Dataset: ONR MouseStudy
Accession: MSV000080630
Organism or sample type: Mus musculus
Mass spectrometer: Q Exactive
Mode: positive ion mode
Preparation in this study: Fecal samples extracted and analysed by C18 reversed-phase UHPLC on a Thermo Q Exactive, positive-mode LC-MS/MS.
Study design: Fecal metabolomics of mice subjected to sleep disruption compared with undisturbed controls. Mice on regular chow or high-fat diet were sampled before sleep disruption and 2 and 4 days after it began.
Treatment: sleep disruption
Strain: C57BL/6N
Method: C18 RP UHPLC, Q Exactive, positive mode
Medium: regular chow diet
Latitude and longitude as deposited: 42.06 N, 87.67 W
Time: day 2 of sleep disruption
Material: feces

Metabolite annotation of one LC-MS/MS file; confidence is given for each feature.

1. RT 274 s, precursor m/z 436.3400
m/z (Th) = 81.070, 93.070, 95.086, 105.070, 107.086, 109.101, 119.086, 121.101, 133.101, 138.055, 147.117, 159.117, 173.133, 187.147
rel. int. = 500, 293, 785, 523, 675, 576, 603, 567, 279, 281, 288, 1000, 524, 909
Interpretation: Composition C26H46NO4+; not identified further. Confidence 1.00.
Peak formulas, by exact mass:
  81.070 C6H9+
  93.070 C7H9+
  95.086 C7H11+
  105.070 C8H9+
  107.086 C8H11+
  109.101 C8H13+
  119.086 C9H11+
  121.101 C9H13+
  133.101 C10H13+
  147.117 C11H15+
  159.117 C12H15+
  173.133 C13H17+
  187.147 C14H19+

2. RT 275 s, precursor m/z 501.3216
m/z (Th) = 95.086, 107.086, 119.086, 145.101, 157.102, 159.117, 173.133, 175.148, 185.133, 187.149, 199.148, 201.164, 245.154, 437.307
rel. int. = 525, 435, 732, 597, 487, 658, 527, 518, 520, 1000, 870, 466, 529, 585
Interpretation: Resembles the [M+H]+ spectrum of ilexgeninA (CC1CCC2(C(=O)O)CCC3(C)C(=CCC4C5(C)CCC(O)C(C)(C(=O)O)C5CCC43C)C2C1(C)O, m/z 503.3367); the precursor differs by -H2. So [M+H]+ of C30H44O6. Suggests two fewer hydrogens (one more ring or double bond). Treat the relationship as a lead only.
Peak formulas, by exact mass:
  95.086 C7H11+
  107.086 C8H11+
  119.086 C9H11+
  145.101 C11H13+
  157.102 C12H13+
  159.117 C12H15+
  173.133 C13H17+
  175.148 C13H19+
  185.133 C14H17+
  187.149 C14H19+
  199.148 C15H19+
  201.164 C15H21+
  245.154 C16H21O2+
  437.307 C29H41O3+ (CH2O2 + H2O lost)

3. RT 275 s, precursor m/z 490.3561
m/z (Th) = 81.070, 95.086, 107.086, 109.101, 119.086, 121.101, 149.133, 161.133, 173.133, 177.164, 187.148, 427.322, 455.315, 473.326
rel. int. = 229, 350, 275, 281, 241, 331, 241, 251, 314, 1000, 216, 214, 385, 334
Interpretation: C29H48NO5+; most likely C29H44O5 as [M+NH4]+. No structure assigned. Confidence 0.92.
Peak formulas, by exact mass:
  81.070 C6H9+
  95.086 C7H11+
  107.086 C8H11+
  109.101 C8H13+
  119.086 C9H11+
  121.101 C9H13+
  149.133 C11H17+
  161.133 C12H17+
  173.133 C13H17+
  177.164 C13H21+
  187.148 C14H19+
  427.322 C28H43O3+ (CH5NO2 lost)
  455.315 C29H43O4+ (H2O + NH3 lost)
  473.326 C29H45O5+ (NH3 lost)

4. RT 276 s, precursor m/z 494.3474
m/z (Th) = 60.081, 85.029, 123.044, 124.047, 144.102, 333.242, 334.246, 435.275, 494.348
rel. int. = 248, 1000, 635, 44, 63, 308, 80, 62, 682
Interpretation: Lipid: CAR 21:4;O2 (C28H47NO6, [M+H]+).
Peak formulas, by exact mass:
  60.081 C3H10N+
  85.029 C4H5O2+
  123.044 C7H7O2+
  144.102 C7H14NO2+
  333.242 C21H33O3+
  435.275 C25H39O6+ (C3H9N lost)
  494.348 C28H48NO6+ (precursor)

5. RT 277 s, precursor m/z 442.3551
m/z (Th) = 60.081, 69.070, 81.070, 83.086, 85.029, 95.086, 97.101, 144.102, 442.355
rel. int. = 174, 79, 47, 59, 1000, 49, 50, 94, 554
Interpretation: Lipid: CAR 18:1;O (C25H47NO5, [M+H]+). The places of the oxygens and of any double bond are not determined.
Peak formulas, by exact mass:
  60.081 C3H10N+
  69.070 C5H9+
  81.070 C6H9+
  83.086 C6H11+
  85.029 C4H5O2+
  95.086 C7H11+
  97.101 C7H13+
  144.102 C7H14NO2+
  442.355 C25H48NO5+ (precursor)

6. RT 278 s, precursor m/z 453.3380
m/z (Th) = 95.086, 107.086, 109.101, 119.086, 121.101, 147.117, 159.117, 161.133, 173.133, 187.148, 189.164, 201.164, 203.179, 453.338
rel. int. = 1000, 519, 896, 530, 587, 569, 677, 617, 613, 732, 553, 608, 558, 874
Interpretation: Composition C30H45O3+; not identified further. Confidence 1.00.
Peak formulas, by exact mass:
  95.086 C7H11+
  107.086 C8H11+
  109.101 C8H13+
  119.086 C9H11+
  121.101 C9H13+
  147.117 C11H15+
  159.117 C12H15+
  161.133 C12H17+
  173.133 C13H17+
  187.148 C14H19+
  189.164 C14H21+
  201.164 C15H21+
  203.179 C15H23+
  453.338 C30H45O3+ (precursor)

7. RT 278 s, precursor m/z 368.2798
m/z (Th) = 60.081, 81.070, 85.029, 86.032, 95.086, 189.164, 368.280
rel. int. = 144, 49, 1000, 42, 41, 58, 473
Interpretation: Lipid: CAR 14:2 (C21H37NO4, [M+H]+). Double-bond position and branching are not determined.
Peak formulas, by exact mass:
  60.081 C3H10N+
  81.070 C6H9+
  85.029 C4H5O2+
  95.086 C7H11+
  189.164 C14H21+
  368.280 C21H38NO4+ (precursor)

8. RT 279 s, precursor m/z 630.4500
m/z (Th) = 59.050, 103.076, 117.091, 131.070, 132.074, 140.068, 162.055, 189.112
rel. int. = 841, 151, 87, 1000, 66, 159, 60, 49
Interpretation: Unknown.

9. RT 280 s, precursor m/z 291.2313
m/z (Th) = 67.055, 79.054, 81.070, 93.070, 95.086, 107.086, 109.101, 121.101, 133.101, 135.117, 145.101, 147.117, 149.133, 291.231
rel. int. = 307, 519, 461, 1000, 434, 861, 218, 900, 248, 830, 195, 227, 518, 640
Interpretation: Composition C19H31O2+; not identified further. Class: Fatty Acyls. Confidence 1.00.
Peak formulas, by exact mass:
  67.055 C5H7+
  79.054 C6H7+
  81.070 C6H9+
  93.070 C7H9+
  95.086 C7H11+
  107.086 C8H11+
  109.101 C8H13+
  121.101 C9H13+
  133.101 C10H13+
  135.117 C10H15+
  145.101 C11H13+
  147.117 C11H15+
  149.133 C11H17+
  291.231 C19H31O2+ (precursor)

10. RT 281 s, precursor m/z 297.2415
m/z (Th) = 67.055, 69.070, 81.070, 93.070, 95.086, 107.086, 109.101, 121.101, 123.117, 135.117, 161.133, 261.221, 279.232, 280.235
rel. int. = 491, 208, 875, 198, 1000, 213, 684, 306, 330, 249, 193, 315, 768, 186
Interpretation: Composition C18H33O3+; not identified further. Confidence 1.00.
Peak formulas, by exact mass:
  67.055 C5H7+
  69.070 C5H9+
  81.070 C6H9+
  93.070 C7H9+
  95.086 C7H11+
  107.086 C8H11+
  109.101 C8H13+
  121.101 C9H13+
  123.117 C9H15+
  135.117 C10H15+
  161.133 C12H17+
  261.221 C18H29O+ (2 H2O lost)
  279.232 C18H31O2+ (H2O lost)

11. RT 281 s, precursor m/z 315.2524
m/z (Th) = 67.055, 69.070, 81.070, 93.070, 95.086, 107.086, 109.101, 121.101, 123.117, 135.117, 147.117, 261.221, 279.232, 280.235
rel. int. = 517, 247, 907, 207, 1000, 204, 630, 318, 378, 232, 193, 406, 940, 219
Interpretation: Composition C18H35O4+; not identified further. Confidence 1.00.
Peak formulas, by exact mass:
  67.055 C5H7+
  69.070 C5H9+
  81.070 C6H9+
  93.070 C7H9+
  95.086 C7H11+
  107.086 C8H11+
  109.101 C8H13+
  121.101 C9H13+
  123.117 C9H15+
  135.117 C10H15+
  147.117 C11H15+
  261.221 C18H29O+ (3 H2O lost)
  279.232 C18H31O2+ (2 H2O lost)

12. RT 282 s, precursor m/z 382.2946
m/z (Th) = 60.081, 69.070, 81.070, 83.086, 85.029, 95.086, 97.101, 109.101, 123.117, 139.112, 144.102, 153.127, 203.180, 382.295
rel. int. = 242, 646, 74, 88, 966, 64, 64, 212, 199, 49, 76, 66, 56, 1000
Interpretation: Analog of CAR 18:2; mass difference -42.0470, -C3H6. Likely C22H39NO4, observed as [M+H]+. Reads as C3H6 fewer (shorter chain). The formula is firmer than the structure.
Peak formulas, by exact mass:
  60.081 C3H10N+
  69.070 C5H9+
  81.070 C6H9+
  83.086 C6H11+
  85.029 C4H5O2+
  95.086 C7H11+
  97.101 C7H13+
  109.101 C8H13+
  123.117 C9H15+
  144.102 C7H14NO2+
  203.180 C15H23+
  382.295 C22H40NO4+ (precursor)

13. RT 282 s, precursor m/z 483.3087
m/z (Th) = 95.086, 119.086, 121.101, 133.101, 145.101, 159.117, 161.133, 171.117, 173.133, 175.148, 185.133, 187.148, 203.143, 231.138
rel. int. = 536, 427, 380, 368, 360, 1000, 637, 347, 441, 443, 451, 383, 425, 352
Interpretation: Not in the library, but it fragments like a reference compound (C#CCOC(=O)C1(C)CCC2(C)CCC3(C)C(=C2C1)CC(=O)C1C2(C)CCC(OC(C)=O)C(C)(C)C2CCC13C) offset by -68.0626 = -C5H8. Formula C30H42O5, [M+H]+. The formula is firmer than the structure.
Peak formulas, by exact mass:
  95.086 C7H11+
  119.086 C9H11+
  121.101 C9H13+
  133.101 C10H13+
  145.101 C11H13+
  159.117 C12H15+
  161.133 C12H17+
  171.117 C13H15+
  173.133 C13H17+
  175.148 C13H19+
  185.133 C14H17+
  187.148 C14H19+
  203.143 C14H19O+

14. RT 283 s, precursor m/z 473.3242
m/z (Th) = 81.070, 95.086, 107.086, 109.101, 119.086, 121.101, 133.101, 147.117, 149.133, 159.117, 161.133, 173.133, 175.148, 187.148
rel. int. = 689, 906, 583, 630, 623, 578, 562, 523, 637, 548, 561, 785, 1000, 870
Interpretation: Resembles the [M+H-H2O]+ spectrum of Asiatic Acid (CC1CCC2(C(=O)O)CCC3(C)C(=CCC4C5(C)CC(O)C(O)C(C)(CO)C5CCC43C)C2C1C, m/z 471.3469); the precursor differs by +O -CH2. Ion formula C29H45O5+. Treat the relationship as a lead only.
Peak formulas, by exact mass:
  81.070 C6H9+
  95.086 C7H11+
  107.086 C8H11+
  109.101 C8H13+
  119.086 C9H11+
  121.101 C9H13+
  133.101 C10H13+
  147.117 C11H15+
  149.133 C11H17+
  159.117 C12H15+
  161.133 C12H17+
  173.133 C13H17+
  175.148 C13H19+
  187.148 C14H19+

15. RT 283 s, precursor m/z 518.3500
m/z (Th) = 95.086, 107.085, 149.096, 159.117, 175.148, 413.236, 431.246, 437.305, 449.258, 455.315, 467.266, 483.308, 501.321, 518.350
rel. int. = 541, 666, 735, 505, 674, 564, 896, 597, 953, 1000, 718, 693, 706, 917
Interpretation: C30H48NO6+; most likely C30H44O6 as [M+NH4]+. No structure assigned. Confidence 0.92.
Peak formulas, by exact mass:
  95.086 C7H11+
  107.085 C8H11+
  149.096 C10H13O+
  159.117 C12H15+
  175.148 C13H19+
  431.246 C25H35O6+ (C5H13N lost)
  437.305 C29H41O3+ (CH7NO3 lost)
  455.315 C29H43O4+ (CH5NO2 lost)
  483.308 C30H43O5+ (H2O + NH3 lost)
  501.321 C30H45O6+ (NH3 lost)
  518.350 C30H48NO6+ (precursor)

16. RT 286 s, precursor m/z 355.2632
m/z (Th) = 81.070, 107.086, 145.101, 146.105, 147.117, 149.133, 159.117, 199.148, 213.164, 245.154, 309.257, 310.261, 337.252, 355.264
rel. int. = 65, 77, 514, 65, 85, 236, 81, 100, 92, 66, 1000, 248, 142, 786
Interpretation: Composition C24H35O2+; not identified further. Class: Steroids and steroid derivatives. Possibly formed in the source. Confidence 1.00.
Peak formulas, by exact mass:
  81.070 C6H9+
  107.086 C8H11+
  145.101 C11H13+
  147.117 C11H15+
  149.133 C11H17+
  159.117 C12H15+
  199.148 C15H19+
  213.164 C16H21+
  245.154 C16H21O2+
  309.257 C23H33+ (CH2O2 lost)
  337.252 C24H33O+ (H2O lost)
  355.264 C24H35O2+ (precursor)

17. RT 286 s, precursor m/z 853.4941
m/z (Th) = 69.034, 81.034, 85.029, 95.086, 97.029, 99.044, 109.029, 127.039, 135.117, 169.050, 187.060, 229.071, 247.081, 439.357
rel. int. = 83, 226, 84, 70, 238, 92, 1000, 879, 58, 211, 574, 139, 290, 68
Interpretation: C45H73O15+; most likely C45H72O15 as [M+H]+. No structure assigned. Confidence 0.96.
Peak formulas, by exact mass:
  69.034 C4H5O+
  81.034 C5H5O+
  85.029 C4H5O2+
  95.086 C7H11+
  97.029 C5H5O2+
  99.044 C5H7O2+
  109.029 C6H5O2+
  127.039 C6H7O3+
  135.117 C10H15+
  169.050 C8H9O4+
  187.060 C8H11O5+
  229.071 C10H13O6+
  247.081 C10H15O7+
  439.357 C30H47O2+

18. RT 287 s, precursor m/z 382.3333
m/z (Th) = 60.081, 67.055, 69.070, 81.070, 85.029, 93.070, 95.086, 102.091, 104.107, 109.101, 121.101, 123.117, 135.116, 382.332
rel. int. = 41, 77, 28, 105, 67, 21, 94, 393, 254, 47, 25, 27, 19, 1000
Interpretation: Composition C23H44NO3+; not identified further. Class: Fatty Acyls. Confidence 1.00.
Peak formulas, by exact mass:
  60.081 C3H10N+
  67.055 C5H7+
  69.070 C5H9+
  81.070 C6H9+
  85.029 C4H5O2+
  93.070 C7H9+
  95.086 C7H11+
  102.091 C5H12NO+
  104.107 C5H14NO+
  109.101 C8H13+
  121.101 C9H13+
  123.117 C9H15+
  135.116 C10H15+
  382.332 C23H44NO3+ (precursor)

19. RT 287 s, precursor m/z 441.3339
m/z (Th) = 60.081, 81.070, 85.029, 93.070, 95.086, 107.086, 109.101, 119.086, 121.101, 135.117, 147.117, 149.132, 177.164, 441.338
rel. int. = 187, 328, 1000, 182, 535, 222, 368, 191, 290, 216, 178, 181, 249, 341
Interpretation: Composition C29H45O3+; not identified further. Confidence 1.00.
Peak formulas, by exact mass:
  81.070 C6H9+
  85.029 C4H5O2+
  93.070 C7H9+
  95.086 C7H11+
  107.086 C8H11+
  109.101 C8H13+
  119.086 C9H11+
  121.101 C9H13+
  135.117 C10H15+
  147.117 C11H15+
  149.132 C11H17+
  177.164 C13H21+
  441.338 C29H45O3+ (precursor)

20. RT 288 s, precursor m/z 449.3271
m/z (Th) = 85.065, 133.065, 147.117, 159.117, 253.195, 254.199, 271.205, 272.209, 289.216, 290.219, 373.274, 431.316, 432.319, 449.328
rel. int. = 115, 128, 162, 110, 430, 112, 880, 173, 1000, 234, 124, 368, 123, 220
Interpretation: Composition C27H45O5+; not identified further. Class: Steroids and steroid derivatives. Confidence 1.00.
Peak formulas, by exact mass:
  85.065 C5H9O+
  133.065 C9H9O+
  147.117 C11H15+
  159.117 C12H15+
  271.205 C19H27O+
  289.216 C19H29O2+
  373.274 C24H37O3+ (C3H8O2 lost)
  431.316 C27H43O4+ (H2O lost)
  449.328 C27H45O5+ (precursor)

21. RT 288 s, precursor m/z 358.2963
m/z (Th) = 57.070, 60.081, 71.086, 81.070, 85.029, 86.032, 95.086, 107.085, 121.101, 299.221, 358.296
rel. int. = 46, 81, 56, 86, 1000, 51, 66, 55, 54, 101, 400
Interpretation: Lipid: CAR 13:0 (C20H39NO4, [M+H]+). The spectrum gives chain length, not branching or attachment site.
Peak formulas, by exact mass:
  57.070 C4H9+
  60.081 C3H10N+
  71.086 C5H11+
  81.070 C6H9+
  85.029 C4H5O2+
  95.086 C7H11+
  107.085 C8H11+
  121.101 C9H13+
  299.221 C17H31O4+ (C3H9N lost)
  358.296 C20H40NO4+ (precursor)

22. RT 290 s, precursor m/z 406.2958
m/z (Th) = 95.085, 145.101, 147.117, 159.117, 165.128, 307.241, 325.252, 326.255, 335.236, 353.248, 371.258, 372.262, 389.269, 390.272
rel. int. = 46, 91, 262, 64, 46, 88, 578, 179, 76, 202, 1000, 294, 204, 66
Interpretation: C24H40NO4+; most likely C24H36O4 as [M+NH4]+. No structure assigned. Class: Steroids and steroid derivatives. Confidence 0.98.
Candidates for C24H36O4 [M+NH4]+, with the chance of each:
  3,12-Diketocholanic acid, CC(CCC(=O)O)C1CCC2C3CCC4CC(=O)CCC4(C)C3CC(=O)C12C: 45%
  3,7-Diketocholanic acid, CC(CCC(=O)O)C1CCC2C3C(=O)CC4CC(=O)CCC4(C)C3CCC12C: 7%
  not listed: 48%
Peak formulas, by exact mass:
  95.085 C7H11+
  145.101 C11H13+
  147.117 C11H15+
  159.117 C12H15+
  165.128 C11H17O+
  307.241 C23H31+ (CH9NO4 lost)
  325.252 C23H33O+ (CH7NO3 lost)
  335.236 C24H31O+ (H9NO3 lost)
  353.248 C24H33O2+ (2 H2O + NH3 lost)
  371.258 C24H35O3+ (H2O + NH3 lost)
  389.269 C24H37O4+ (NH3 lost)

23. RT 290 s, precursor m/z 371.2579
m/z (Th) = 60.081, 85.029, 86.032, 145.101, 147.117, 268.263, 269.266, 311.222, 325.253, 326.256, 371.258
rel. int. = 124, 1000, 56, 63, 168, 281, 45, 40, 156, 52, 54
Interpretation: Composition C24H35O3+; not identified further. Class: Steroids and steroid derivatives. Confidence 1.00.
Candidates, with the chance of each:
  3,12-Diketocholanic acid, CC(CCC(=O)O)C1CCC2C3CCC4CC(=O)CCC4(C)C3CC(=O)C12C as [M+H-H2O]+: 17%
  CC(CCC(=O)O)C1CCC2C3C=CC4C=CCCC4(C)C3CC(=O)C12C as [M+H]+ (in silico): 3%
  not listed: 80%
Peak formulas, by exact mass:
  85.029 C4H5O2+
  145.101 C11H13+
  147.117 C11H15+
  325.253 C23H33O+ (CH2O2 lost)
  371.258 C24H35O3+ (precursor)

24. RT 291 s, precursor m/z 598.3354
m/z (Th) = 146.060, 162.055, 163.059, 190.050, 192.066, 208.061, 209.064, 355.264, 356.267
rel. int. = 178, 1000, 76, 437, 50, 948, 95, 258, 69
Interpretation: No confident match or formula.

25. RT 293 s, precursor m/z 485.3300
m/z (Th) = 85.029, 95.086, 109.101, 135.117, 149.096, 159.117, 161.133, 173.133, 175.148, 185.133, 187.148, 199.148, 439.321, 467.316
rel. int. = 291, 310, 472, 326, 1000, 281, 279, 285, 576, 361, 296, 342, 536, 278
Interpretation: C30H45O5+; most likely C30H44O5 as [M+H]+. No structure assigned. Class: Prenol lipids. Confidence 0.95.
Peak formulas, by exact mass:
  85.029 C4H5O2+
  95.086 C7H11+
  109.101 C8H13+
  135.117 C10H15+
  149.096 C10H13O+
  159.117 C12H15+
  161.133 C12H17+
  173.133 C13H17+
  175.148 C13H19+
  185.133 C14H17+
  187.148 C14H19+
  199.148 C15H19+
  439.321 C29H43O3+ (CH2O2 lost)
  467.316 C30H43O4+ (H2O lost)

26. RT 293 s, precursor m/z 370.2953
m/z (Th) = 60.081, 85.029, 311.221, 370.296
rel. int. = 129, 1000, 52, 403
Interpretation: Fragments are those of a acylcarnitine. Mass fits CAR 14:1, C21H39NO4, as [M+H]+.
Peak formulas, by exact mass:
  60.081 C3H10N+
  85.029 C4H5O2+
  311.221 C18H31O4+ (C3H9N lost)
  370.296 C21H40NO4+ (precursor)

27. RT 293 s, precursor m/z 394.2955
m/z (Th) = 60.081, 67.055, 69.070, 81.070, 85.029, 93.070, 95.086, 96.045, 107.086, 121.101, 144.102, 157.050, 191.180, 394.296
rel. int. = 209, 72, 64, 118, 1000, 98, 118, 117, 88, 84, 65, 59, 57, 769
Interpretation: Composition C23H40NO4+; not identified further. Class: Fatty Acyls. Confidence 1.00.
Peak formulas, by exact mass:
  60.081 C3H10N+
  67.055 C5H7+
  69.070 C5H9+
  81.070 C6H9+
  85.029 C4H5O2+
  93.070 C7H9+
  95.086 C7H11+
  96.045 C5H6NO+
  107.086 C8H11+
  121.101 C9H13+
  144.102 C7H14NO2+
  157.050 C7H9O4+
  191.180 C14H23+
  394.296 C23H40NO4+ (precursor)

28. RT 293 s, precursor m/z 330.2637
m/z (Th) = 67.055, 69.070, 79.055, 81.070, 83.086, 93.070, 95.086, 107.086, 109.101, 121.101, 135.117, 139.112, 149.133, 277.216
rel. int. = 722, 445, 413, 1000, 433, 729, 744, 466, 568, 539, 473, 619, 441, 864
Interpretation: C18H36NO4+; most likely C18H32O4 as [M+NH4]+. No structure assigned. Confidence 0.98.
Peak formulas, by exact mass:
  67.055 C5H7+
  69.070 C5H9+
  79.055 C6H7+
  81.070 C6H9+
  83.086 C6H11+
  93.070 C7H9+
  95.086 C7H11+
  107.086 C8H11+
  109.101 C8H13+
  121.101 C9H13+
  135.117 C10H15+
  139.112 C9H15O+
  149.133 C11H17+
  277.216 C18H29O2+ (2 H2O + NH3 lost)

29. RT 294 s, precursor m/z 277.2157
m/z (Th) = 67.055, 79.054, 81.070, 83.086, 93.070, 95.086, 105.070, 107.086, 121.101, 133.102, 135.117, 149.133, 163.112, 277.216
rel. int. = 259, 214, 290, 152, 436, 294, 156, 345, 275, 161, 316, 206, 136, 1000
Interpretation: Composition C18H29O2+; not identified further. Confidence 1.00. Possibly an in-source product of 28.
Peak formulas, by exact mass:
  67.055 C5H7+
  79.054 C6H7+
  81.070 C6H9+
  83.086 C6H11+
  93.070 C7H9+
  95.086 C7H11+
  105.070 C8H9+
  107.086 C8H11+
  121.101 C9H13+
  133.102 C10H13+
  135.117 C10H15+
  149.133 C11H17+
  163.112 C11H15O+
  277.216 C18H29O2+ (precursor)

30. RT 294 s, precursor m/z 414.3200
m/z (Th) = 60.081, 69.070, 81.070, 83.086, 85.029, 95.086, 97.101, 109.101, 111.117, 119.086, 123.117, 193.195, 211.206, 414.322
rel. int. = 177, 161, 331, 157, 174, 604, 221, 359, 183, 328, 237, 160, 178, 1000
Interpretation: Composition C23H44NO5+; not identified further. Confidence 1.00.
Peak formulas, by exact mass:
  60.081 C3H10N+
  69.070 C5H9+
  81.070 C6H9+
  83.086 C6H11+
  85.029 C4H5O2+
  95.086 C7H11+
  97.101 C7H13+
  109.101 C8H13+
  111.117 C8H15+
  119.086 C9H11+
  123.117 C9H15+
  193.195 C14H25+
  211.206 C14H27O+
  414.322 C23H44NO5+ (precursor)

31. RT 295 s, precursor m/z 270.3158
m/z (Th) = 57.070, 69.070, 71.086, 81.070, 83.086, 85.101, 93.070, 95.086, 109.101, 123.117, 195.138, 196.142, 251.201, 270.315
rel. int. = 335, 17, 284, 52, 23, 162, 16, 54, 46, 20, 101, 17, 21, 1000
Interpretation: Composition C18H40N+; not identified further. Confidence 1.00.
Peak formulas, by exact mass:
  57.070 C4H9+
  69.070 C5H9+
  71.086 C5H11+
  83.086 C6H11+
  85.101 C6H13+
  270.315 C18H40N+ (precursor)

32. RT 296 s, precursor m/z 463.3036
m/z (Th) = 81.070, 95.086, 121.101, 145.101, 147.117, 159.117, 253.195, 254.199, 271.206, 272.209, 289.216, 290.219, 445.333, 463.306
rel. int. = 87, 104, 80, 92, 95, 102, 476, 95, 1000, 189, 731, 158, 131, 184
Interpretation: C27H43O6+; most likely C27H42O6 as [M+H]+. No structure assigned. Confidence 0.94.
Peak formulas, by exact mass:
  81.070 C6H9+
  95.086 C7H11+
  121.101 C9H13+
  145.101 C11H13+
  147.117 C11H15+
  159.117 C12H15+
  253.195 C19H25+
  271.206 C19H27O+
  289.216 C19H29O2+
  463.306 C27H43O6+ (precursor)

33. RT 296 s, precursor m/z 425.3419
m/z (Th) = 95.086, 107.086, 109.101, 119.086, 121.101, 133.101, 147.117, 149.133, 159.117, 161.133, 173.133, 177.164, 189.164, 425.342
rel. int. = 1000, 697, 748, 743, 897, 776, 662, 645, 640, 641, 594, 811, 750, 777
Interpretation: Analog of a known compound (CC(=CCCC(C)C1CCC2(C)C3=CCC4C(C)(C)C(=O)CCC4(C)C3CCC12C)C(=O)O); mass difference -30.0106, -CH2O. Formula C29H44O2, [M+H]+. The formula is firmer than the structure.
Peak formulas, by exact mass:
  95.086 C7H11+
  107.086 C8H11+
  109.101 C8H13+
  119.086 C9H11+
  121.101 C9H13+
  133.101 C10H13+
  147.117 C11H15+
  149.133 C11H17+
  159.117 C12H15+
  161.133 C12H17+
  173.133 C13H17+
  177.164 C13H21+
  189.164 C14H21+
  425.342 C29H45O2+ (precursor)
